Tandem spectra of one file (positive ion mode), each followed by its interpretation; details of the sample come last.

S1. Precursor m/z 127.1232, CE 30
Major: 127.1231 [precursor]; 58.0660 [C3H8N+ loss of C4H7N]; 70.0659 [C4H8N+ loss of C3H7N]; 88.1127 [C5H14N+ loss of C2HN]; 56.0504 [C3H6N+ loss of C4H9N]. Minor: 125.1075; 72.0816 [C4H10N+ loss of C3H5N]; 110.0968 [C7H12N+ loss of NH3]; 59.0694; 99.0810.
-> Ion formula C7H15N2+; adduct and structure open. Confidence 0.97. Retention 354 s.

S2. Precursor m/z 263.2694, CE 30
Major: 132.1384 [C7H18NO+ loss of C7H17NO]; 146.1540 [C8H20NO+ loss of C6H15NO]. Minor: 160.0453; 161.0657; 98.9759; 119.0191; 133.1421; 116.9860; 179.0767; 101.0088; 86.0971; 178.0559.
-> Ion formula C14H35N2O2+; adduct and structure open. Class: Organonitrogen compounds. Another ion of the same compound would help confirm this. Confidence 0.92. Retention 354 s.

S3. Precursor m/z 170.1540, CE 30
Major: 170.1540 [precursor]; 141.1275 [C9H17O+ loss of CH3N]; 71.0864 [C5H11+ loss of C5H9NO]; 86.0971 [C5H12N+ loss of C5H8O]; 123.1170 [C9H15+ loss of CH5NO]; 72.0816 [C4H10N+ loss of C6H10O]; 100.1126 [C6H14N+ loss of C4H6O]; 111.0921; 83.0862 [C6H11+ loss of C4H9NO]; 110.0968 [C7H12N+ loss of C3H8O]; 84.0815 [C5H10N+ loss of C5H10O]; 89.0716. Minor: 70.0659 [C4H8N+ loss of C6H12O]; 72.0452 [C3H6NO+ loss of C7H14]; 112.1123 [C7H14N+ loss of C3H6O]; 142.1308; 57.0709 [C4H9+ loss of C6H11NO]; 98.0970 [C6H12N+ loss of C4H8O]; 167.1544; 55.0552 [C4H7+ loss of C6H13NO]; 99.0922; 132.1383 [C7H18NO+ loss of C3H2].
-> Ion formula C10H20NO+; adduct and structure open. Confidence 0.97. Retention 355 s.

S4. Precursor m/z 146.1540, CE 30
Major: 146.1540 [precursor]; 104.1075 [C5H14NO+ loss of C3H6]; 86.0971 [C5H12N+ loss of C3H8O]; 102.1282 [C6H16N+ loss of C2H4O]; 58.0661 [C3H8N+ loss of C5H12O]; 100.1126 [C6H14N+ loss of C2H6O]. Minor: 88.1127 [C5H14N+ loss of C3H6O]; 102.0919 [C5H12NO+ loss of C3H8]; 61.0293; 103.1314; 62.0609 [C2H8NO+ loss of C6H12]; 87.0811 [C5H11O+ loss of C3H9N]; 60.0818 [C3H10N+ loss of C5H10O]; 87.1004; 72.0816 [C4H10N+ loss of C4H10O]; 86.0608; 88.0762 [C4H10NO+ loss of C4H10]; 105.1110; 144.1382; 83.0498; 101.1160; 114.1277.
-> Ion formula C8H20NO+; adduct and structure open. Class: Organonitrogen compounds. Confidence 0.93. Retention 356 s.

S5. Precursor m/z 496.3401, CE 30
Major: 184.0735 [C5H15NO4P+]. Minor: 59.0613; 185.0766; 86.0970 [C5H12N+]; 104.1073; 124.9997.
-> LPC 16:0, C24H50NO7P, [M+H]+; lysophosphatidylcholine by its class-specific fragments. Retention 356 s.

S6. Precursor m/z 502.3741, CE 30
Major: 89.0602; 59.0612; 133.0860; 121.0652 [C8H9O+]; 71.0864 [C5H11+]; 85.1015 [C6H13+]; 247.2060 [C17H27O+]; 164.8854; 57.0710 [C4H9+].
-> C27H52NO7+; most likely C27H48O7 as [M+NH4]+. No structure assigned. Class: Phenol ethers. Confidence 0.96. Retention 356 s.
Chance of each structure for C27H48O7 [M+NH4]+: CCCCCCCCCc1ccc(OCCOCCOCCOCCOCCOCCO)cc1 (0.50) | CCCCCCC(C)(C)c1ccc(OCCOCCOCCOCCOCCOCCO)cc1 (0.07) | not listed (0.43)

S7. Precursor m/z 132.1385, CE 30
Major: 132.1384 [precursor]; 90.0919 [C4H12NO+ loss of C3H6]; 86.0971 [C5H12N+ loss of C2H6O]; 72.0815 [C4H10N+ loss of C3H8O]. Minor: 58.0660 [C3H8N+ loss of C4H10O]; 100.1125 [C6H14N+ loss of CH4O]; 115.1360; 114.1280 [C7H16N+ loss of H2O]; 87.1003; 88.1127 [C5H14N+ loss of C2H4O]; 130.1592; 91.0952; 73.0894.
-> Ion formula C7H18NO+; adduct and structure open. Class: Organonitrogen compounds. Confidence 1.00. Retention 357 s.

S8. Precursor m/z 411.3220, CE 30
Major: 59.0614 [C2H7N2+]; 271.1526; 133.0859. Minor: 89.0609; 57.0708 [C4H9+]; 166.8054; 52.9671.
-> Ion formula C23H43N2O4+; adduct and structure open. Another ion of the same compound would help confirm this. Confidence 0.95. Retention 360 s.

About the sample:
Source: Homo sapiens
Mass spectrometer: Thermo Q Exactive Orbitrap
Sample metadata: material: cultured cells; genotype: IFITM3 overexpression; strain: THP1; chromatography: Reversed phase; ACQUITY UPLC HSS T3 (150 x 2.1mm,1.8um); group: THP1 Oe-IFITM3
Title: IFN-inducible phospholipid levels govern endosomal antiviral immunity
